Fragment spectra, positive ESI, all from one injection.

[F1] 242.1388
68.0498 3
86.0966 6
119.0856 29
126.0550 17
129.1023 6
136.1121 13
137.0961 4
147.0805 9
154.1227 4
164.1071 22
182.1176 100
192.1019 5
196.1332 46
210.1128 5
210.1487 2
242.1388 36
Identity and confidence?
Composition C12H20NO4+; not identified further. Likely class: Carboxylic acids and derivatives. Estimated probability 0.99. tR 167 s.
Peaks:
  86.0966 C5H12N+
  119.0856 C9H11+
  126.0550 C6H8NO2+
  136.1121 C9H14N+
  147.0805 C10H11O+ (loss of C2H9NO3)
  154.1227 C9H16NO+ (loss of C3H4O3)
  164.1071 C10H14NO+ (loss of C2H6O3)
  182.1176 C10H16NO2+ (loss of C2H4O2)
  192.1019 C11H14NO2+ (loss of CH6O2)
  196.1332 C11H18NO2+ (loss of CH2O2)
  210.1128 C11H16NO3+ (loss of CH4O)
  242.1388 C12H20NO4+ (precursor)

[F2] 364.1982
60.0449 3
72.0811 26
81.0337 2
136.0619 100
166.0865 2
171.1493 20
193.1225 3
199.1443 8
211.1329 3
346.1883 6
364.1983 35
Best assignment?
Ion C17H26N5O4+, likely [M+H]+ of C17H25N5O4; structure open. Estimated probability 0.87. tR 170 s.
Peaks:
  72.0811 C4H10N+
  136.0619 C5H6N5+
  171.1493 C9H19N2O+
  199.1443 C10H19N2O2+
  346.1883 C17H24N5O3+ (loss of H2O)
  364.1983 C17H26N5O4+ (precursor)

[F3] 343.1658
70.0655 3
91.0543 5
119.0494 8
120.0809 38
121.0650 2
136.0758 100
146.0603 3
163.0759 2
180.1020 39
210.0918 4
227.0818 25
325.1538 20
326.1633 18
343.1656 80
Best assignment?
Ion C19H23N2O4+, likely [M+H]+ of C19H22N2O4; structure open. Likely class: Carboxylic acids and derivatives. Estimated probability 0.99. tR 184 s.
Structure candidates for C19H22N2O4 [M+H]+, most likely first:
  COC(=O)C(Cc1ccccc1)NC(=O)C(N)Cc1ccc(O)cc1 (in silico), p=16%
  other, p=84%
Peaks:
  91.0543 C7H7+
  119.0494 C8H7O+
  120.0809 C8H10N+
  136.0758 C8H10NO+
  180.1020 C10H14NO2+
  227.0818 C13H11N2O2+
  326.1633 C19H22N2O3+•
  343.1656 C19H23N2O4+ (precursor)

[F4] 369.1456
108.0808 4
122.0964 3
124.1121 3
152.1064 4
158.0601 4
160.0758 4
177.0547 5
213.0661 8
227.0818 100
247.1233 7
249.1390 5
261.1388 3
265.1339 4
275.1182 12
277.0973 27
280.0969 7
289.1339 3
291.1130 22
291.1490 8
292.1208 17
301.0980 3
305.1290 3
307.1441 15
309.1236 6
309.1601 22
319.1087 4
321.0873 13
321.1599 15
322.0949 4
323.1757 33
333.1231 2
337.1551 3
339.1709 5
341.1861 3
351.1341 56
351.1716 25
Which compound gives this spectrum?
No annotation. tR 167 s.

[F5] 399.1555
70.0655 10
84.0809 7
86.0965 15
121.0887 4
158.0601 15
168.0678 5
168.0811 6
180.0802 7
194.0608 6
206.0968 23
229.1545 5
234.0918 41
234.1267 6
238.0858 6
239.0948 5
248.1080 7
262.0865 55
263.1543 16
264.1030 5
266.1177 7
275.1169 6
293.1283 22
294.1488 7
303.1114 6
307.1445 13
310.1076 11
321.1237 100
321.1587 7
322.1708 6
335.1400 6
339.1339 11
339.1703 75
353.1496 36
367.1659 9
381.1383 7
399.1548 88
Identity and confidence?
Ion C21H23N2O6+, likely [M+H]+ of C21H22N2O6; structure open. Estimated probability 0.84. tR 174 s.
Peaks:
  70.0655 C4H8N+
  84.0809 C5H10N+
  86.0965 C5H12N+
  158.0601 C10H8NO+
  168.0811 C12H10N+
  180.0802 C13H10N+
  194.0608 C13H8NO+
  206.0968 C15H12N+
  234.0918 C16H12NO+
  238.0858 C15H12NO2+
  248.1080 C17H14NO+
  262.0865 C17H12NO2+
  263.1543 C18H19N2+
  264.1030 C17H14NO2+
  266.1177 C17H16NO2+
  293.1283 C18H17N2O2+
  294.1488 C19H20NO2+
  307.1445 C19H19N2O2+ (loss of C2H4O4)
  310.1076 C18H16NO4+ (loss of C3H7NO2)
  321.1237 C19H17N2O3+ (loss of C2H6O3)
  335.1400 C20H19N2O3+ (loss of CH2O2 + H2O)
  339.1339 C19H19N2O4+ (loss of C2H4O2)
  353.1496 C20H21N2O4+ (loss of CH2O2)
  399.1548 C21H23N2O6+ (precursor)

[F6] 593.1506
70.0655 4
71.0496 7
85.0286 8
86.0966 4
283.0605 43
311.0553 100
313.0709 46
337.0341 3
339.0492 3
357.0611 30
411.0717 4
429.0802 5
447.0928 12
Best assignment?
Ion C27H29O15+, likely [M+H]+ of C27H28O15; structure open. Likely class: Flavonoids. Estimated probability 0.98. tR 183 s.
Peaks:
  71.0496 C4H7O+
  85.0286 C4H5O2+
  283.0605 C16H11O5+
  311.0553 C17H11O6+
  313.0709 C17H13O6+
  357.0611 C18H13O8+
  411.0717 C21H15O9+
  447.0928 C21H19O11+

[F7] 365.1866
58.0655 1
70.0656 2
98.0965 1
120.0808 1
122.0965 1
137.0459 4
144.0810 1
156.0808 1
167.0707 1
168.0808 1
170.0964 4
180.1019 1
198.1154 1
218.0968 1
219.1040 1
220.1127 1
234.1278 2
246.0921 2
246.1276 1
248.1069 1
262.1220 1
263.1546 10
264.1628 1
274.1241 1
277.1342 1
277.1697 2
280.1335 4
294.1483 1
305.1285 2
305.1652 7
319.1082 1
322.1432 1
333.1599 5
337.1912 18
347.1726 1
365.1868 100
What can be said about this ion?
Best ion formula, uncertain: C22H25N2O3+. Estimated probability 0.82. tR 192 s.
Structure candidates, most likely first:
  CC=C1C[N+]2(C)CCC34C(=Nc5ccccc53)C2CC1C4(C=O)C(=O)OC as [M]+ (in silico), p=17%
  CC=CC12CCN3CCC4(C(=Nc5ccccc54)C3C1)C2(C=O)C(=O)OC as [M+H]+, p=4%
  other, p=79%
Peaks:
  70.0656 C4H8N+
  98.0965 C6H12N+
  120.0808 C8H10N+
  122.0965 C8H12N+
  144.0810 C10H10N+
  167.0707 C9H11O3+
  168.0808 C12H10N+
  170.0964 C12H12N+
  180.1019 C10H14NO2+
  220.1127 C16H14N+
  234.1278 C17H16N+
  246.0921 C17H12NO+
  246.1276 C18H16N+
  248.1069 C17H14NO+
  262.1220 C18H16NO+
  263.1546 C18H19N2+
  277.1697 C19H21N2+ (loss of C3H4O3)
  280.1335 C18H18NO2+ (loss of C4H7NO)
  294.1483 C19H20NO2+ (loss of C3H5NO)
  305.1285 C19H17N2O2+ (loss of C3H8O)
  305.1652 C20H21N2O+ (loss of C2H4O2)
  322.1432 C20H20NO3+ (loss of C2H5N)
  333.1599 C21H21N2O2+ (loss of CH4O)
  337.1912 C21H25N2O2+ (loss of CO)
  365.1868 C22H25N2O3+ (precursor)

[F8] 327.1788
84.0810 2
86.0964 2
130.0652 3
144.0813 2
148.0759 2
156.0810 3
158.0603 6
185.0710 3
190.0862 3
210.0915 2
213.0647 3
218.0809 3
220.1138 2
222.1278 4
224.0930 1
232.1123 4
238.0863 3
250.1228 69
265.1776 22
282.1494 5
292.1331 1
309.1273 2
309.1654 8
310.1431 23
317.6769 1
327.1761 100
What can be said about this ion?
Unknown. tR 172 s.

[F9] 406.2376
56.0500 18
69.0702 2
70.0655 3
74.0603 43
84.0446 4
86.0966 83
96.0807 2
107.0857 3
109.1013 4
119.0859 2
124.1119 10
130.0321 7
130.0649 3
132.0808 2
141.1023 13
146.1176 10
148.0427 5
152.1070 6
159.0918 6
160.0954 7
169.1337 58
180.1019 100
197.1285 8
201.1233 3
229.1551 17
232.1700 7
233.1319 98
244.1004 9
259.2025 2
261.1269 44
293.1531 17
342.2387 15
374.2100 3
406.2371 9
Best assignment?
Ion C18H36N3O5S+, likely [M+H]+ of C18H35N3O5S; structure open. Likely class: Polypeptides. Estimated probability 0.99. tR 193 s.
Peaks:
  56.0500 C3H6N+
  74.0603 C3H8NO+
  86.0966 C5H12N+
  124.1119 C8H14N+
  130.0321 C5H8NOS+
  141.1023 C7H13N2O+
  146.1176 C7H16NO2+
  148.0427 C5H10NO2S+
  152.1070 C9H14NO+
  159.0918 C10H11N2+
  169.1337 C9H17N2O+
  180.1019 C10H14NO2+
  197.1285 C10H17N2O2+
  229.1551 C11H21N2O3+
  232.1700 C15H22NO+
  233.1319 C10H21N2O2S+
  244.1004 C11H18NO3S+
  261.1269 C11H21N2O3S+
  293.1531 C12H25N2O4S+
  342.2387 C17H32N3O4+ (loss of CH4OS)
  406.2371 C18H36N3O5S+ (precursor)

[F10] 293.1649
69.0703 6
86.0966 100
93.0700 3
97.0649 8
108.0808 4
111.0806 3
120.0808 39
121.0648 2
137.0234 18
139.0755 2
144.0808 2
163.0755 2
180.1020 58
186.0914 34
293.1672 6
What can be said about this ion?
Composition C19H21N2O+; not identified further. Estimated probability 0.98. tR 194 s.
Peaks:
  69.0703 C5H9+
  86.0966 C5H12N+
  97.0649 C6H9O+
  108.0808 C7H10N+
  120.0808 C8H10N+
  186.0914 C12H12NO+
  293.1672 C19H21N2O+ (precursor)

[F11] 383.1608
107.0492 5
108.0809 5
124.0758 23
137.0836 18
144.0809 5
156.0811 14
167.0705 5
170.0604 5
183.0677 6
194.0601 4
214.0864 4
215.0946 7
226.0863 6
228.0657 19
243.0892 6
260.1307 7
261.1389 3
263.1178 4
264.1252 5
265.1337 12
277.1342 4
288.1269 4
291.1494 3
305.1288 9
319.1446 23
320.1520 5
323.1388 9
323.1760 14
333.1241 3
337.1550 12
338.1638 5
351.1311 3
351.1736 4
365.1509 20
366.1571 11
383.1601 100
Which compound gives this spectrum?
Ion C21H23N2O5+, likely [M+H]+ of C21H22N2O5; structure open. Estimated probability 0.91. tR 175 s.
Structure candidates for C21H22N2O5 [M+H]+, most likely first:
  CC=C1C[N+]2([O-])C3CC45c6ccccc6NC4(O3)C2CC1C5(C=O)C(=O)OC (in silico), p=12%
  other, p=88%
Peaks:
  107.0492 C7H7O+
  108.0809 C7H10N+
  124.0758 C7H10NO+
  137.0836 C8H11NO+•
  144.0809 C10H10N+
  156.0811 C11H10N+
  167.0705 C9H11O3+
  170.0604 C11H8NO+
  183.0677 C12H9NO+•
  194.0601 C13H8NO+
  214.0864 C13H12NO2+
  215.0946 C13H13NO2+•
  226.0863 C14H12NO2+
  228.0657 C13H10NO3+
  243.0892 C14H13NO3+•
  260.1307 C18H16N2+•
  261.1389 C18H17N2+
  263.1178 C17H15N2O+
  264.1252 C17H16N2O+•
  265.1337 C17H17N2O+
  277.1342 C18H17N2O+
  288.1269 C19H16N2O+•
  291.1494 C19H19N2O+ (loss of C2H4O4)
  305.1288 C19H17N2O2+ (loss of C2H6O3)
  319.1446 C20H19N2O2+ (loss of CH2O2 + H2O)
  320.1520 C20H20N2O2+•
  323.1388 C19H19N2O3+ (loss of C2H4O2)
  333.1241 C20H17N2O3+ (loss of CH6O2)
  337.1550 C20H21N2O3+ (loss of CH2O2)
  365.1509 C21H21N2O4+ (loss of H2O)
  366.1571 C21H22N2O4+•
  383.1601 C21H23N2O5+ (precursor)

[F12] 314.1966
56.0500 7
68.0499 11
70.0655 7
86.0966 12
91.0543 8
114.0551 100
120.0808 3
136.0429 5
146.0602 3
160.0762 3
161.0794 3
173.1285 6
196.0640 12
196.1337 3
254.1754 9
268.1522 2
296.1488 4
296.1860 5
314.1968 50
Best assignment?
Best ion formula, uncertain: C16H28NO5+. Estimated probability 0.53. tR 190 s.
Peaks:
  56.0500 C3H6N+
  68.0499 C4H6N+
  70.0655 C4H8N+
  86.0966 C5H12N+
  91.0543 C7H7+
  114.0551 C5H8NO2+
  254.1754 C14H24NO3+ (loss of C2H4O2)
  296.1860 C16H26NO4+ (loss of H2O)
  314.1968 C16H28NO5+ (precursor)

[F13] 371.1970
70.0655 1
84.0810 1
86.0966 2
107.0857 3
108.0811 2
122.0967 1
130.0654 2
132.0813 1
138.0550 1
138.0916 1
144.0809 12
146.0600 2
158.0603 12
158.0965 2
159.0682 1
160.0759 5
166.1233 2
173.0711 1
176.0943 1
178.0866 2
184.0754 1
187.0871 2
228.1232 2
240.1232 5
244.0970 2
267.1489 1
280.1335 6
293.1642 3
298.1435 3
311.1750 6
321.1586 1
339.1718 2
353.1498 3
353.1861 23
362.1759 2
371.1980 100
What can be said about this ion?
Ion C21H27N2O4+, likely [M+H]+ of C21H26N2O4; structure open. Estimated probability 0.96. tR 176 s.
Structure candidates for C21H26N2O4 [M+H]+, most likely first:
  Heyneanine hydroxyindolenine, COC(=O)C12CC3CC(C(C)O)C1N(CCC1(O)C2=Nc2ccccc21)C3, p=18%
  COC(=O)C12CC3CC(C(C)O)C1N(CCC21Nc2ccccc2C1=O)C3, p=8%
  10-Hydroxyheyneanine, COC(=O)C12CC3CC(C(C)O)C1N(CCc1c2[nH]c2ccc(O)cc12)C3, p=4%
  other, p=70%
Peaks:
  70.0655 C4H8N+
  84.0810 C5H10N+
  86.0966 C5H12N+
  107.0857 C8H11+
  108.0811 C7H10N+
  122.0967 C8H12N+
  130.0654 C9H8N+
  132.0813 C9H10N+
  138.0550 C7H8NO2+
  138.0916 C8H12NO+
  144.0809 C10H10N+
  146.0600 C9H8NO+
  158.0603 C10H8NO+
  158.0965 C11H12N+
  160.0759 C10H10NO+
  166.1233 C10H16NO+
  173.0711 C10H9N2O+
  178.0866 C10H12NO2+
  184.0754 C12H10NO+
  187.0871 C11H11N2O+
  228.1232 C11H18NO4+
  240.1232 C12H18NO4+
  244.0970 C14H14NO3+
  267.1489 C17H19N2O+
  280.1335 C18H18NO2+ (loss of C3H9NO2)
  293.1642 C19H21N2O+ (loss of C2H6O3)
  298.1435 C18H20NO3+ (loss of C3H7NO)
  311.1750 C19H23N2O2+ (loss of C2H4O2)
  353.1861 C21H25N2O3+ (loss of H2O)
  371.1980 C21H27N2O4+ (precursor)

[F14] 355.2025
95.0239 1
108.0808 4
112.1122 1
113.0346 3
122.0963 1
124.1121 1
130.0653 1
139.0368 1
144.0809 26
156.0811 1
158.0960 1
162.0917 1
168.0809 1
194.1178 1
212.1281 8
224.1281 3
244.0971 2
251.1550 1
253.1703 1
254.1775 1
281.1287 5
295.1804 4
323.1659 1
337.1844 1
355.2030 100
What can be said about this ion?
Level 3: C21H26N2O3 | [M+H]+ | Yohimbine or isomer | COC(=O)C1C(O)CCC2CN3CCc4c([nH]c5ccccc45)C3CC21. Class: Alkaloids and derivatives / Yohimbine alkaloids. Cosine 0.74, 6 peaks. tR 186 s.
Peaks:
  130.0653 C9H8N+
  144.0809 C10H10N+
  158.0960 C11H12N+
  162.0917 C10H12NO+
  194.1178 C11H16NO2+
  212.1281 C11H18NO3+
  224.1281 C12H18NO3+
  355.2030 C21H27N2O3+ (precursor)

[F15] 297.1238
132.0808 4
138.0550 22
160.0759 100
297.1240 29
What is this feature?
Composition C17H17N2O3+; not identified further. Estimated probability 0.98. tR 185 s.
Peaks:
  138.0550 C7H8NO2+
  160.0759 C10H10NO+
  297.1240 C17H17N2O3+ (precursor)

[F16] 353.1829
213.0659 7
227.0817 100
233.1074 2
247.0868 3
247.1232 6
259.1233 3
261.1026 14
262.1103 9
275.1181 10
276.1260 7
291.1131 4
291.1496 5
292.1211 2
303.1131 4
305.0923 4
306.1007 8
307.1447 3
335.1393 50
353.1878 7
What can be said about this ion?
No annotation. tR 168 s.

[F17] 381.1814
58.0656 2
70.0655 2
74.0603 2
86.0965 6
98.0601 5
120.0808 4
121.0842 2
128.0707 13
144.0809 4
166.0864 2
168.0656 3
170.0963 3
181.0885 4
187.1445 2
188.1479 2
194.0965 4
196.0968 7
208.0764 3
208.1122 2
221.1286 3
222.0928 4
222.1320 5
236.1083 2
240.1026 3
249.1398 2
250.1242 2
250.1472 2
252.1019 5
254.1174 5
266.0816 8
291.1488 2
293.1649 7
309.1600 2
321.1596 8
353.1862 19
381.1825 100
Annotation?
Ion C22H25N2O4+, likely [M+H]+ of C22H24N2O4; structure open. Estimated probability 0.78. tR 178 s.
Peaks:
  58.0656 C3H8N+
  70.0655 C4H8N+
  74.0603 C3H8NO+
  86.0965 C5H12N+
  98.0601 C5H8NO+
  120.0808 C8H10N+
  128.0707 C6H10NO2+
  144.0809 C10H10N+
  166.0864 C9H12NO2+
  168.0656 C8H10NO3+
  170.0963 C12H12N+
  181.0885 C13H11N+•
  194.0965 C14H12N+
  196.0968 C10H14NO3+
  208.0764 C14H10NO+
  208.1122 C15H14N+
  221.1286 C12H17N2O2+
  240.1026 C15H14NO2+
  250.1472 C17H18N2+•
  252.1019 C16H14NO2+
  254.1174 C16H16NO2+
  266.0816 C16H12NO3+
  291.1488 C19H19N2O+ (loss of C3H6O3)
  293.1649 C19H21N2O+ (loss of C3H4O3)
  309.1600 C19H21N2O2+ (loss of C3H4O2)
  321.1596 C20H21N2O2+ (loss of C2H4O2)
  353.1862 C21H25N2O3+ (loss of CO)
  381.1825 C22H25N2O4+ (precursor)

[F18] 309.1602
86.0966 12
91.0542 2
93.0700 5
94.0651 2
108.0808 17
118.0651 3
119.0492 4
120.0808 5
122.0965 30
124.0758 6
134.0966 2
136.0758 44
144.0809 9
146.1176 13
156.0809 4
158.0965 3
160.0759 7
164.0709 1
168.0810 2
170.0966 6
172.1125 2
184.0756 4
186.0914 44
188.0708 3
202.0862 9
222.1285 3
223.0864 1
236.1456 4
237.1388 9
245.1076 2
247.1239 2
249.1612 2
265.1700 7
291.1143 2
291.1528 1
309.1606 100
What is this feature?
Ion C19H21N2O2+, likely [M+H]+ of C19H20N2O2; structure open. Estimated probability 0.78. tR 171 s.
Structure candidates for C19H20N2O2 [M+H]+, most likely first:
  normavacurine-21-one, CC=C1C(=O)N2CCc3c4n(c5ccccc35)C(CO)C1CC42, p=11%
  O=C1OCC=C2CN3CCC45c6ccccc6NC4C1C2CC35, p=3%
  other, p=86%
Peaks:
  86.0966 C5H12N+
  91.0542 C7H7+
  93.0700 C7H9+
  94.0651 C6H8N+
  108.0808 C7H10N+
  118.0651 C8H8N+
  119.0492 C8H7O+
  120.0808 C8H10N+
  122.0965 C8H12N+
  124.0758 C7H10NO+
  136.0758 C8H10NO+
  144.0809 C10H10N+
  156.0809 C11H10N+
  158.0965 C11H12N+
  160.0759 C10H10NO+
  168.0810 C12H10N+
  170.0966 C12H12N+
  172.1125 C12H14N+
  184.0756 C12H10NO+
  186.0914 C12H12NO+
  188.0708 C11H10NO2+
  202.0862 C12H12NO2+
  222.1285 C16H16N+ (loss of C3H5NO2)
  237.1388 C16H17N2+ (loss of C3H4O2)
  245.1076 C17H13N2+ (loss of C2H8O2)
  247.1239 C17H15N2+ (loss of C2H6O2)
  265.1700 C18H21N2+ (loss of CO2)
  309.1606 C19H21N2O2+ (precursor)

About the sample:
Source given for the study: environmental samples
Acquired on: Q Exactive
Method: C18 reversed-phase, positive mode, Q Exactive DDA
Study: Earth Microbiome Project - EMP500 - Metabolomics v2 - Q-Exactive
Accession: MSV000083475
